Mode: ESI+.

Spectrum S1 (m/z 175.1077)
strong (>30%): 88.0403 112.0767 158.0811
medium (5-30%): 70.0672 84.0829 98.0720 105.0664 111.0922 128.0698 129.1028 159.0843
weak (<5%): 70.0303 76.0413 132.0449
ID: Likely formula C7H14N2O3 ([M+H]+, ion C7H15N2O3+). Likely class: Carboxylic acids and derivatives. Confidence 0.97. Observed at 0.4 min.
Structure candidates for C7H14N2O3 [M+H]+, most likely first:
2-amino-3-(butanoylamino)propanoic acid, CCCC(=O)NCC(N)C(=O)O (0.21)
CCCC(=O)NC(CN)C(=O)O (in silico) (0.07)
not listed (0.72)
Peak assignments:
m/z 158.0811 C7H12NO3+ (NH3 lost)
m/z 129.1028 C6H13N2O+ (CH2O2 lost)
m/z 112.0767 C6H10NO+ (CH5NO2 lost)
m/z 111.0922 C6H11N2+ (CH2O2 + H2O lost)
m/z 105.0664 C3H9N2O2+ (C4H6O lost)
m/z 88.0403 C3H6NO2+ (C4H9NO lost)

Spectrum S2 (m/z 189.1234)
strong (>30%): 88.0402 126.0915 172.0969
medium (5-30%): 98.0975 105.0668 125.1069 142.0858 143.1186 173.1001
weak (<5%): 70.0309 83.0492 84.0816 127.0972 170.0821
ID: Ion formula C8H17N2O3+; adduct and structure open. Likely class: Carboxylic acids and derivatives. Confidence 1.00. Observed at 0.4 min.
Peak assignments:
m/z 172.0969 C8H14NO3+ (NH3 lost)
m/z 143.1186 C7H15N2O+ (CH2O2 lost)
m/z 126.0915 C7H12NO+ (CH5NO2 lost)
m/z 105.0668 C3H9N2O2+ (C5H8O lost)
m/z 98.0975 C6H12N+ (C2H5NO3 lost)
m/z 88.0402 C3H6NO2+ (C5H11NO lost)
m/z 84.0816 C5H10N+ (C3H7NO3 lost)

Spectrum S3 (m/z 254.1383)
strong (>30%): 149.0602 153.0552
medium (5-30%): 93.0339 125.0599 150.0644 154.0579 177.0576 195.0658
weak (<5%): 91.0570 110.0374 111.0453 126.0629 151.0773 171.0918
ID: Ion formula C13H20NO4+; adduct and structure open. Confidence 0.99. Observed at 0.5 min.
Peak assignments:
m/z 195.0658 C10H11O4+ (C3H9N lost)
m/z 153.0552 C8H9O3+ (C5H11NO lost)
m/z 149.0602 C9H9O2+ (C4H11NO2 lost)
m/z 125.0599 C7H9O2+ (C6H11NO2 lost)
m/z 111.0453 C6H7O2+ (C7H13NO2 lost)
m/z 93.0339 C6H5O+ (C7H15NO3 lost)

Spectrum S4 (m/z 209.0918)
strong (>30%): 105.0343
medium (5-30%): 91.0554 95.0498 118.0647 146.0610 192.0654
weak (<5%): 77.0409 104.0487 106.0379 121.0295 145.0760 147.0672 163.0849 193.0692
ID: Likely formula C10H12N2O3 ([M+H]+, ion C10H13N2O3+). Confidence 1.00. Observed at 0.5 min.
Structure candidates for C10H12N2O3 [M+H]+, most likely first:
3-amino-2-benzamidopropanoic acid, NCC(NC(=O)c1ccccc1)C(=O)O (0.22)
3-(Benzoylamino)-Alanine, NC(CNC(=O)c1ccccc1)C(=O)O (0.05)
not listed (0.73)
Peak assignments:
m/z 192.0654 C10H10NO3+ (NH3 lost)
m/z 146.0610 C9H8NO+ (CH5NO2 lost)
m/z 118.0647 C8H8N+ (C2H5NO3 lost)
m/z 105.0343 C7H5O+ (C3H8N2O2 lost)
m/z 95.0498 C6H7O+ (C4H6N2O2 lost)
m/z 91.0554 C7H7+ (C3H6N2O3 lost)

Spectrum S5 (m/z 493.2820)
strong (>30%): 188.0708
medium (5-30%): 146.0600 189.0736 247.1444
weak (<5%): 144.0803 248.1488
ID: Ion formula C28H37N4O4+; adduct and structure open. Confidence 0.99. Observed at 1.3 min.
Structure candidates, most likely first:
Hypaphorine, C[N+](C)(C)C(Cc1c[nH]c2ccccc12)C(=O)O as [2M+H]+ (0.30)
3-(1H-indol-3-yl)-2-(propylamino)propanoic acid, CCCNC(Cc1c[nH]c2ccccc12)C(=O)O as [2M+H]+ (0.20)
3-(1H-indol-3-yl)-2-(propan-2-ylamino)propanoic acid, CC(C)NC(Cc1c[nH]c2ccccc12)C(=O)O as [2M+H]+ (0.08)
3-(1H-indol-3-yl)-3-(propan-2-ylamino)propanoic acid, CC(C)NC(CC(=O)O)c1c[nH]c2ccccc12 as [2M+H]+ (0.03)
not listed (0.39)
Peak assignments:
m/z 247.1444 C14H19N2O2+
m/z 188.0708 C11H10NO2+
m/z 146.0600 C9H8NO+

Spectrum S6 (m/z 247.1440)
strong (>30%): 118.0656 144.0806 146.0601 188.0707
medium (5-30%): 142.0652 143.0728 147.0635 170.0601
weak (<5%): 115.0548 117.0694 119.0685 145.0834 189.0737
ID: Ion formula C14H19N2O2+; adduct and structure open. Likely class: Carboxylic acids and derivatives. Confidence 1.00. Observed at 1.3 min.
Peak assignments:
m/z 188.0707 C11H10NO2+ (C3H9N lost)
m/z 170.0601 C11H8NO+ (C3H11NO lost)
m/z 146.0601 C9H8NO+ (C5H11NO lost)
m/z 144.0806 C10H10N+ (C4H9NO2 lost)
m/z 143.0728 C10H9N+•
m/z 142.0652 C10H8N+ (C4H11NO2 lost)
m/z 118.0656 C8H8N+ (C6H11NO2 lost)

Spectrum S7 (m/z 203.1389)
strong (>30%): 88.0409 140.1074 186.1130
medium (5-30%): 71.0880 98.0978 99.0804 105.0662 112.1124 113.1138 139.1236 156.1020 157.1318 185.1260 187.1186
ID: Likely formula C9H18N2O3 ([M+H]+, ion C9H19N2O3+). Likely class: Carboxylic acids and derivatives. Confidence 0.95. Observed at 1.3 min.
Structure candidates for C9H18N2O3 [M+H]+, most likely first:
CCCCCC(=O)NC(CN)C(=O)O (in silico) (0.10)
2-amino-3-(hexanoylamino)propanoic acid, CCCCCC(=O)NCC(N)C(=O)O (0.05)
not listed (0.85)
Peak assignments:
m/z 186.1130 C9H16NO3+ (NH3 lost)
m/z 156.1020 C8H14NO2+ (CH5NO lost)
m/z 140.1074 C8H14NO+ (CH5NO2 lost)
m/z 139.1236 C8H15N2+ (CH2O2 + H2O lost)
m/z 112.1124 C7H14N+ (C2H5NO3 lost)
m/z 105.0662 C3H9N2O2+ (C6H10O lost)
m/z 99.0804 C6H11O+ (C3H8N2O2 lost)
m/z 98.0978 C6H12N+ (C3H7NO3 lost)

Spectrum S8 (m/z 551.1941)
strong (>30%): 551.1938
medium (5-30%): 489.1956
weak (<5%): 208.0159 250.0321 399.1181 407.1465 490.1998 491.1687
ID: Likely formula C21H36O15 ([M+Na]+, ion C21H36NaO15+). Confidence 0.91. Observed at 3.1 min.
Peak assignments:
m/z 551.1938 C21H36NaO15+ (precursor)
m/z 489.1956 C20H34NaO12+ (CH2O3 lost)
m/z 250.0321 C8H10O9+•

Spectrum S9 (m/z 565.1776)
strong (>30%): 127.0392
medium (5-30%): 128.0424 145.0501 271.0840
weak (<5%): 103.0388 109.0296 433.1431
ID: Ion formula C23H33O16+; adduct and structure open. Confidence 1.00. Observed at 3.1 min.
Peak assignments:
m/z 145.0501 C6H9O4+
m/z 127.0392 C6H7O3+

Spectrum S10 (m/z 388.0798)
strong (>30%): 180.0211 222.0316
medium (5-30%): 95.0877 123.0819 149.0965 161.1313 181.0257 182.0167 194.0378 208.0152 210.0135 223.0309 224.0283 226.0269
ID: Likely formula C16H18ClNO8 ([M+H]+, ion C16H19ClNO8+). Confidence 0.95. Observed at 3.2 min.
Peak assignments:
m/z 226.0269 C10H9ClNO3+ (C6H10O5 lost)
m/z 223.0309 C15H8Cl+ (CH11NO8 lost)
m/z 222.0316 C11H9ClNO2+ (C5H10O6 lost)
m/z 194.0378 C10H9ClNO+ (C6H10O7 lost)
m/z 180.0211 C9H7ClNO+
m/z 149.0965 C10H13O+
m/z 123.0819 C8H11O+

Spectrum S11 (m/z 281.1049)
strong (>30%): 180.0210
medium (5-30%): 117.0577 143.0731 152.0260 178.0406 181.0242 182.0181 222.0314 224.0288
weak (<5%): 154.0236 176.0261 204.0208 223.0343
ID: Ion formula C14H18ClN2O2+; adduct and structure open. Confidence 0.94. Observed at 3.5 min.
Peak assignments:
m/z 180.0210 C9H7ClNO+ (C5H11NO lost)
m/z 152.0260 C8H7ClN+ (C6H11NO2 lost)

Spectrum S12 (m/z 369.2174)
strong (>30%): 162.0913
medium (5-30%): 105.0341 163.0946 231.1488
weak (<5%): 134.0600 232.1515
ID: Likely formula C22H28N2O3 ([M+H]+, ion C22H29N2O3+). Confidence 0.98. Observed at 3.5 min.
Peak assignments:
m/z 162.0913 C10H12NO+
m/z 105.0341 C7H5O+

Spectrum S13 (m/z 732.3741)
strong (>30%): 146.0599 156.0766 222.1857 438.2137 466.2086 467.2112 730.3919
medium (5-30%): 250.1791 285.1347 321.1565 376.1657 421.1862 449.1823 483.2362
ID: Not annotated. Observed at 5.7 min.

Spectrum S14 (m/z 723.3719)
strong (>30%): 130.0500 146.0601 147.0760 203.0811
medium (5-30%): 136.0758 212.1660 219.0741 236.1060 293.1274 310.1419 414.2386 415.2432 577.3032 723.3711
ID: No annotation. Observed at 6.0 min.

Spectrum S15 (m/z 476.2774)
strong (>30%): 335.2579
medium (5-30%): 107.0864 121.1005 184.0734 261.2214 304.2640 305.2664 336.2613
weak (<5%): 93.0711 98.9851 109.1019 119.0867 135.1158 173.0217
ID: Ion formula C23H43NO7P+; adduct and structure open. Likely class: Glycerophospholipids. Confidence 1.00. Observed at 6.5 min.
Peak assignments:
m/z 335.2579 C21H35O3+ (C2H8NO4P lost)
m/z 304.2640 C20H34NO+ (C3H9O6P lost)
m/z 261.2214 C18H29O+
m/z 184.0734 C5H15NO4P+
m/z 109.1019 C8H13+
m/z 107.0864 C8H11+

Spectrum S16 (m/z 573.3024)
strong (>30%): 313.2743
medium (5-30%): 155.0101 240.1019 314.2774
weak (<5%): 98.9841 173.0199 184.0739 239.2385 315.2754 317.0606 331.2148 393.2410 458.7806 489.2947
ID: Unknown. Observed at 6.9 min.

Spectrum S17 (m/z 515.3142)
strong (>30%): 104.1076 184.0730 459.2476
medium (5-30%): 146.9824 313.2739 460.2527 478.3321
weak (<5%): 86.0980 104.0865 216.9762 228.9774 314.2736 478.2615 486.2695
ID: Unknown. Observed at 7.1 min.

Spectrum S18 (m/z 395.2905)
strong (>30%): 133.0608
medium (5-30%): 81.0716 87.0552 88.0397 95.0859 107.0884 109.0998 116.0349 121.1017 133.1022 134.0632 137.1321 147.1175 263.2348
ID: C22H38N2O4, seen as [M+H]+: FA 18:2 amide of asparagine. Compound class: N-acyl amide. Observed at 7.2 min.
Peak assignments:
m/z 263.2348 C13H31N2O3+ (C9H8O lost)
m/z 147.1175 C11H15+
m/z 137.1321 C10H17+
m/z 133.1022 C10H13+
m/z 133.0608 C4H9N2O3+
m/z 121.1017 C9H13+
m/z 116.0349 C4H6NO3+
m/z 95.0859 C7H11+
m/z 88.0397 C3H6NO2+
m/z 87.0552 C3H7N2O+

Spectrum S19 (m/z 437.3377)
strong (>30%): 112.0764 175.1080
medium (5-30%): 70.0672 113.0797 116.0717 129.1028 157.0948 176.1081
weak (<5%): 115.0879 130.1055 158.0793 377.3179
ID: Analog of FA 18:2 amide of lysine; mass difference +27.9949, +CO. So [M+H]+ of C25H44N2O4. The scaffold is a hypothesis. Observed at 7.4 min.
Peak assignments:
m/z 176.1081 C11H14NO+
m/z 175.1080 C7H15N2O3+
m/z 129.1028 C6H13N2O+
m/z 112.0764 C6H10NO+

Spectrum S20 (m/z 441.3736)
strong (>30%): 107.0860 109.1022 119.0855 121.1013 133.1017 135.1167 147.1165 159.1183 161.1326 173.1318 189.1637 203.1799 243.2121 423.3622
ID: Ion formula C30H49O2+; adduct and structure open. Confidence 1.00. Observed at 7.5 min.
Peak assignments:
m/z 423.3622 C30H47O+ (H2O lost)
m/z 243.2121 C18H27+ (C12H22O2 lost)
m/z 203.1799 C15H23+
m/z 189.1637 C14H21+
m/z 161.1326 C12H17+
m/z 159.1183 C12H15+
m/z 135.1167 C10H15+
m/z 133.1017 C10H13+
m/z 121.1013 C9H13+
m/z 119.0855 C9H11+
m/z 109.1022 C8H13+
m/z 107.0860 C8H11+

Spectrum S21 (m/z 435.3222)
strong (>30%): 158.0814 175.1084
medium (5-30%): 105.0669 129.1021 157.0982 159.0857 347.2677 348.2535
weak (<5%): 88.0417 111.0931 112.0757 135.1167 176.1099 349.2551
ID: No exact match. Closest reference: FA 18:3 amide of glutamine ([M+H]+ 407.2904), shifted by +28.0313 (+C2H4). That gives C25H42N2O4 ([M+H]+). The link is tentative. Observed at 7.5 min.
Peak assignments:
m/z 175.1084 C7H15N2O3+
m/z 158.0814 C7H12NO3+
m/z 157.0982 C7H13N2O2+
m/z 135.1167 C10H15+
m/z 129.1021 C6H13N2O+
m/z 112.0757 C6H10NO+
m/z 111.0931 C6H11N2+
m/z 105.0669 C3H9N2O2+

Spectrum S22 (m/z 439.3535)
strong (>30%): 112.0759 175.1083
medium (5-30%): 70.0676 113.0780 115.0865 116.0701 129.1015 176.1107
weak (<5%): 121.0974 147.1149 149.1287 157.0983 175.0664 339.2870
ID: Likely formula C25H46N2O4 ([M+H]+, ion C25H47N2O4+). Confidence 0.96. Observed at 7.8 min.
Structure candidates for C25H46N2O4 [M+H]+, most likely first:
CCCCCCCCC=CCCCCCCCC(=O)NC(CCCNC(C)=O)C(=O)O (in silico) (0.06)
not listed (0.94)
Peak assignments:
m/z 175.1083 C7H15N2O3+
m/z 157.0983 C7H13N2O2+
m/z 115.0865 C5H11N2O+
m/z 112.0759 C6H10NO+

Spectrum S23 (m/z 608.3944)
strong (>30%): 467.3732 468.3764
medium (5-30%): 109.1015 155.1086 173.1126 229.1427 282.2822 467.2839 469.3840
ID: Ion formula C30H59NO9P+; adduct and structure open. Likely class: Glycerophospholipids. Confidence 1.00. Observed at 8.0 min.
Peak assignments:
m/z 469.3840 C28H54O3P+ (C2H5NO6 lost)
m/z 467.3732 C28H51O5+ (C2H8NO4P lost)
m/z 109.1015 C8H13+

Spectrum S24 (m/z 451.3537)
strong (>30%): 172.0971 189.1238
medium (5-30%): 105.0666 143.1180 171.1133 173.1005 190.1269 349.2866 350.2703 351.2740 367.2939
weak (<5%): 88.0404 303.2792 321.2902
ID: Likely formula C26H46N2O4 ([M+H]+, ion C26H47N2O4+). Likely class: Carboxylic acids and derivatives. Confidence 0.96. Observed at 8.1 min.
Peak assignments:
m/z 350.2703 C21H36NO3+ (C5H11NO lost)
m/z 349.2866 C21H37N2O2+ (C5H10O2 lost)
m/z 321.2902 C20H37N2O+ (C6H10O3 lost)
m/z 189.1238 C8H17N2O3+
m/z 172.0971 C8H14NO3+
m/z 171.1133 C8H15N2O2+
m/z 143.1180 C7H15N2O+
m/z 105.0666 C3H9N2O2+

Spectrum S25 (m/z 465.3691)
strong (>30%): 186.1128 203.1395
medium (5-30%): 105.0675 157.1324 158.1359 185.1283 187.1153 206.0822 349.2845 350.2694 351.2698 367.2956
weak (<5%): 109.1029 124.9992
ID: Ion formula C27H49N2O4+; adduct and structure open. Confidence 0.98. Observed at 8.4 min.
Peak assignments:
m/z 367.2956 C21H39N2O3+ (C6H10O lost)
m/z 351.2698 C25H35O+ (C2H14N2O3 lost)
m/z 350.2694 C21H36NO3+ (C6H13NO lost)
m/z 206.0822 C11H12NO3+
m/z 203.1395 C9H19N2O3+
m/z 186.1128 C9H16NO3+
m/z 124.9992 C4HN2O3+

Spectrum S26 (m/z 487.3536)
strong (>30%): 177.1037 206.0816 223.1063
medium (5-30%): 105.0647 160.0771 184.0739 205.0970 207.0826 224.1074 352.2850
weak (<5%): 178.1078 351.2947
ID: Likely formula C29H46N2O4 ([M+H]+, ion C29H47N2O4+). Likely class: Carboxylic acids and derivatives. Confidence 0.96. Observed at 8.5 min.
Structure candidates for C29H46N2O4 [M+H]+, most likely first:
CCCCCCCCC=CCCCCCCCC(=O)NC(CCC(=O)Nc1ccccc1)C(=O)O (in silico) (0.13)
not listed (0.87)
Peak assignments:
m/z 352.2850 C21H38NO3+ (C8H9NO lost)
m/z 206.0816 C11H12NO3+
m/z 177.1037 C10H13N2O+
m/z 160.0771 C10H10NO+

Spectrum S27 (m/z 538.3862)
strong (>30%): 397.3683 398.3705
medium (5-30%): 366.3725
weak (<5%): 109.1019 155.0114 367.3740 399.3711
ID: Lipid: LPE 22:0 (C27H56NO7P, [M+H]+). Observed at 8.9 min.
Peak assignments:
m/z 397.3683 C25H49O3+ (C2H8NO4P lost)
m/z 155.0114 C3H8O5P+

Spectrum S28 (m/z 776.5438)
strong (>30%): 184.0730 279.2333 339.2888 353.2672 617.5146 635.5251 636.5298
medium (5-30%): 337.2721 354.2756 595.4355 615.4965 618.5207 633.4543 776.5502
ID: Ion formula C41H79NO10P+; adduct and structure open. Likely class: Glycerophospholipids. Confidence 0.99. Observed at 9.0 min.
Peak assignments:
m/z 776.5502 C41H79NO10P+ (precursor)
m/z 635.5251 C39H71O6+ (C2H8NO4P lost)
m/z 633.4543 C34H66O8P+ (C7H13NO2 lost)
m/z 617.5146 C39H69O5+ (C2H10NO5P lost)
m/z 279.2333 C18H31O2+
m/z 184.0730 C9H12O4+•

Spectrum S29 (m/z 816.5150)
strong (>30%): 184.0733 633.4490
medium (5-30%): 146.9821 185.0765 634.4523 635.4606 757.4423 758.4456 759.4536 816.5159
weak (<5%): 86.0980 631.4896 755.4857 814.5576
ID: Ion formula C44H76NNaO9P+; adduct and structure open. Likely class: Glycerophospholipids. Confidence 0.93. Observed at 9.1 min.
Peak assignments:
m/z 816.5159 C44H76NNaO9P+ (precursor)
m/z 757.4423 C41H67NaO9P+ (C3H9N lost)
m/z 146.9821 C2H5NaO4P+

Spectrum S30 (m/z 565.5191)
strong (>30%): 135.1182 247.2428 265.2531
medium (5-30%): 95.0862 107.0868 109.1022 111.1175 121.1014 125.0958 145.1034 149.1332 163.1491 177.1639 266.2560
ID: Ion formula C36H69O4+; adduct and structure open. Likely class: Fatty Acyls. Confidence 1.00. Observed at 9.1 min.
Peak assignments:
m/z 265.2531 C18H33O+
m/z 247.2428 C18H31+
m/z 177.1639 C13H21+
m/z 163.1491 C12H19+
m/z 149.1332 C11H17+
m/z 135.1182 C10H15+
m/z 125.0958 C8H13O+
m/z 121.1014 C9H13+
m/z 111.1175 C8H15+
m/z 109.1022 C8H13+
m/z 107.0868 C8H11+
m/z 95.0862 C7H11+

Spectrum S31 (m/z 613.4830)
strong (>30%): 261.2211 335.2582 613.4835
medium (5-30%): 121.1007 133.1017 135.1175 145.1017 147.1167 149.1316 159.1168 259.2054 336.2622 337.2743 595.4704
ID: Likely formula C39H64O5 ([M+H]+, ion C39H65O5+). Likely class: Glycerolipids. Confidence 0.97. Observed at 9.3 min.
Peak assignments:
m/z 613.4835 C39H65O5+ (precursor)
m/z 337.2743 C21H37O3+
m/z 335.2582 C21H35O3+
m/z 159.1168 C12H15+
m/z 147.1167 C11H15+
m/z 145.1017 C11H13+
m/z 135.1175 C10H15+
m/z 133.1017 C10H13+
m/z 121.1007 C9H13+

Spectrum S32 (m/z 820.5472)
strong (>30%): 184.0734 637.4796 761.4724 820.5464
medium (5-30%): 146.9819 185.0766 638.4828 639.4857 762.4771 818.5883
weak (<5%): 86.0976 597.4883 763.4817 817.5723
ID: Ion formula C44H80NNaO9P+; adduct and structure open. Likely class: Glycerophospholipids. Confidence 0.94. Observed at 9.3 min.
Peak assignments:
m/z 820.5464 C44H80NNaO9P+ (precursor)
m/z 637.4796 C41H66O3P+ (C3H14NNaO6 lost)
m/z 146.9819 C2H5NaO4P+

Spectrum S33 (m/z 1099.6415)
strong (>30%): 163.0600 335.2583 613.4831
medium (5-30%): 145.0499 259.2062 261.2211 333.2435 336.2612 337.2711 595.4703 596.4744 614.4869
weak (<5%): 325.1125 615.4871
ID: No confident match or formula. Observed at 9.3 min.

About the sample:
Source given for the study: food metagenome
Instrument: maXis
Extract: ethanol-water (19:1)
Method: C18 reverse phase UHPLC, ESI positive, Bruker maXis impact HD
Food category: food_source_plant
Setting: solid material, frozen
Material: Lentils_dry_cooked_NS_as_to_fat_added_in_cooking
Data set: GFOP - Food - Beverage - Data set 1
